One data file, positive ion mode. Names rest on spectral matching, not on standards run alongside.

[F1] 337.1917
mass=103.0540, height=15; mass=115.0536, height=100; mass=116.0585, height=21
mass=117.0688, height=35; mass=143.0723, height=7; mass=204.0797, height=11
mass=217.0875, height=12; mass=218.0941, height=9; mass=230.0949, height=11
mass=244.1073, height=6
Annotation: Neutral formula C21H24N2O2 ([M+H]+); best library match Vindolinine, SMILES C1C=CC23CC(C(=O)OC)C4(Nc5ccccc5C45CCN1C25)C3C.
Annotated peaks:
- m/z 103.0540 C8H7+
- m/z 115.0536 C9H7+
- m/z 117.0688 C9H9+
- m/z 204.0797 C15H10N+
- m/z 218.0941 C16H12N+

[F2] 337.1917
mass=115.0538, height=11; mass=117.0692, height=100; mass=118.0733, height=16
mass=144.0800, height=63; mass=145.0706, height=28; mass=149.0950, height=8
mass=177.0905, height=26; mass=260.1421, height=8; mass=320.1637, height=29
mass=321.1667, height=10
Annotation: [M+H]+ of Vindolinine (C21H24N2O2); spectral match. COC(=O)C1CC23C=CCN4CCC5(c6ccccc6NC15C2C)C43.
Annotated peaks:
- m/z 115.0538 C9H7+
- m/z 117.0692 C9H9+
- m/z 144.0800 C10H10N+
- m/z 149.0950 C10H13O+
- m/z 177.0905 C11H13O2+
- m/z 260.1421 C19H18N+
- m/z 320.1637 C21H22NO2+

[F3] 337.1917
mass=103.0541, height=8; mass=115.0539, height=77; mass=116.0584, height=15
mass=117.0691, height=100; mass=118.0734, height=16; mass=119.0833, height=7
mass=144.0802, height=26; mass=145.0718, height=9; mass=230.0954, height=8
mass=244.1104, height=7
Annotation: Neutral formula C21H24N2O2 ([M+H]+); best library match Vindolinine, SMILES COC(=O)C1CC23C=CCN4CCC5(c6ccccc6NC15C2C)C43.
Annotated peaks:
- m/z 103.0541 C8H7+
- m/z 115.0539 C9H7+
- m/z 117.0691 C9H9+
- m/z 144.0802 C10H10N+
- m/z 244.1104 C18H14N+

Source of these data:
Extract: methanol
Material: standard: Vindolinine
Run type: standard
Method: Agilent 6530 ESI-Q-TOF positive mode, C18, MS/MS 30/50/70 eV
Data set: MetaboLights MTBLS142 - GNPS Collected tandem mass spectrometry data on monoterpene indole alkaloids from natural product chemistry research
Tags: GNPS Metabolomics MetaboLights
